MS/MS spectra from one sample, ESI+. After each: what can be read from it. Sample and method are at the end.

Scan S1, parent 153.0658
153.0656	100	C7H9N2O2+ (precursor)
136.0389	1	C7H6NO2+ (NH3 lost)
135.0550	1	C7H7N2O+ (H2O lost)
130.9816	7
129.9857	1
126.0547	15	C6H8NO2+ (HCN lost)
122.0233	3	C6H4NO2+ (CH5N lost)
116.9659	3
110.0599	14	C6H8NO+ (HNCO lost)
108.0442	5	C6H6NO+ (CH3NO lost)
96.0442	3	C5H6NO+ (C2H3NO lost)
92.0495	1	C6H6N+ (CH3NO2 lost)
84.0442	1	C4H6NO+ (C3H3NO lost)
82.9332	1
82.0649	1	C5H8N+ (C2HNO2 lost)
80.9450	2
80.0493	3	C5H6N+ (C2H3NO2 lost)
78.0338	1	C5H4N+ (C2H5NO2 lost)
70.0287	1	C3H4NO+ (C4H5NO lost)
67.0418	1
65.0386	2	C5H5+ (C2H4N2O2 lost)
Annotation?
Best structure, with high confidence: N1-Methyl-2-pyridone-5-carboxamide, Cn1cc(C(N)=O)ccc1=O (C7H8N2O2, [M+H]+). (p = 0.92).
Structure candidates for C7H8N2O2 [M+H]+, most likely first: 0.92 N1-Methyl-2-pyridone-5-carboxamide, Cn1cc(C(N)=O)ccc1=O; 0.08 other

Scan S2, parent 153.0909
153.0913	18	C9H13O2+ (precursor)
135.1167	23
135.0806	24	C9H11O+ (H2O lost)
130.9819	42
111.0804	33	C7H11O+ (C2H2O lost)
109.1012	62	C8H13+ (CO2 lost)
107.0855	38	C8H11+ (CH2O2 lost)
97.0648	73	C6H9O+ (C3H4O lost)
95.0855	100	C7H11+ (C2H2O2 lost)
95.0491	16	C6H7O+ (C3H6O lost)
93.0699	32	C7H9+ (C2H4O2 lost)
91.0543	25	C7H7+ (C2H6O2 lost)
83.0492	18	C5H7O+ (C4H6O lost)
81.0699	16	C6H9+ (C3H4O2 lost)
79.0543	24	C6H7+ (C3H6O2 lost)
71.0492	17	C4H7O+ (C5H6O lost)
69.0700	38	C5H9+ (C4H4O2 lost)
69.0337	16	C4H5O+ (C5H8O lost)
68.9428	16
67.0544	52	C5H7+ (C4H6O2 lost)
59.0494	47	C3H7O+ (C6H6O lost)
57.0702	17	C4H9+ (C5H4O2 lost)
Which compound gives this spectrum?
Ion C9H13O2+, likely [M+H]+ of C9H12O2; structure open. (p = 0.74).

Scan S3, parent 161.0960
161.0962	92	C11H13O+ (precursor)
143.0857	15	C11H11+ (H2O lost)
138.9859	18
137.9865	14
133.1012	32	C10H13+ (CO lost)
133.0651	29	C9H9O+ (C2H4 lost)
129.9786	12
128.0618	10	C10H8+•
119.0856	69	C9H11+ (C2H2O lost)
117.0697	8	C9H9+ (C2H4O lost)
115.9700	18
114.9709	22
111.9682	16
105.0699	100	C8H9+ (C3H4O lost)
93.0698	7	C7H9+ (C4H4O lost)
91.0542	60	C7H7+ (C4H6O lost)
79.9489	16
79.0544	26	C6H7+ (C5H6O lost)
78.9497	20
72.9371	19
70.9420	21
67.0544	7	C5H7+ (C6H6O lost)
Annotation?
The ion is C11H13O+. (p = 1.00).

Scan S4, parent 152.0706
152.0703	60	C8H10NO2+ (precursor)
134.0598	6	C8H8NO+ (H2O lost)
118.9627	6
111.0438	9	C6H7O2+ (C2H3N lost)
110.0598	100	C6H8NO+ (C2H2O lost)
93.0333	9	C6H5O+ (C2H5NO lost)
92.0492	7	C6H6N+ (C2H4O2 lost)
82.9418	4
65.0386	14	C5H5+ (C3H5NO2 lost)
What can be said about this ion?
Acetaminophen, C8H9NO2, [M+H]+, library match (level 2). SMILES c1cc(NC(C)=O)ccc1O Could also be 2-Acetamidophenol (CC(=O)Nc1ccccc1O). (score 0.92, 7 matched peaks).

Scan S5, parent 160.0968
160.0968	100	C7H14NO3+ (precursor)
139.9820	1
133.0648	2
132.9689	1
116.9661	1
114.0911	1
113.9636	3
105.0699	1
102.0549	3	C4H8NO2+ (C3H6O lost)
100.0758	1
91.0541	1
90.9474	5
88.0757	24	C4H10NO+ (C3H4O2 lost)
84.0808	3	C5H10N+ (C2H4O3 lost)
80.9448	1
72.9372	7
70.0653	3	C4H8N+ (C3H6O3 lost)
58.0654	9	C3H8N+
56.9426	3
55.9347	13
Annotation?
The ion is C7H14NO3+. (p = 0.98).
Structure candidates for C7H14NO3 [M]+, most likely first: 0.10 4-hydroxy-1,1-dimethyl-3-pyrrolidin-1-iumcarboxylic acid, C[N+]1(C)CC(O)C(C(=O)O)C1; 0.90 other

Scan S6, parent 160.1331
160.1328	100	C8H18NO2+ (precursor)
101.0595	61	C5H9O2+ (C3H9N lost)
83.0490	17	C5H7O+ (C3H11NO lost)
60.0809	47	C3H10N+
59.0493	11	C3H7O+
58.0652	2
55.0544	37	C4H7+
Annotation?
The ion is C8H18NO2+. (p = 1.00).

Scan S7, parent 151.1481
151.1478	10	C11H19+ (precursor)
141.9790	8
140.9818	6
128.9862	5
118.9630	32
117.9661	18
116.9662	13
109.1012	38	C8H13+ (C3H6 lost)
107.0853	4	C8H11+ (C3H8 lost)
100.9525	6
99.9554	4
95.0855	100	C7H11+ (C4H8 lost)
93.0697	7	C7H9+ (C4H10 lost)
91.0541	4
82.9418	19
81.9449	11
81.0699	74	C6H9+ (C5H10 lost)
80.9451	8
79.0542	15	C6H7+ (C5H12 lost)
69.0699	5	C5H9+ (C6H10 lost)
67.0544	54	C5H7+ (C6H12 lost)
55.0546	8	C4H7+ (C7H12 lost)
What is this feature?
The ion is C11H19+. (p = 1.00).

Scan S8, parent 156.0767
156.0764	11	C6H10N3O2+ (precursor)
110.0711	100	C5H8N3+ histidine immonium
95.0603	8	C5H7N2+ (CH3NO2 lost)
93.0446	13	C5H5N2+ (CH5NO2 lost)
83.0602	22	C4H7N2+ (C2H3NO2 lost)
82.0525	5
70.0650	4
Identity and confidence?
Neutral formula C6H9N3O2 ([M+H]+); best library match histidine, SMILES NC(Cc1cnc[nH]1)C(=O)O. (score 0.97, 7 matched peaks).
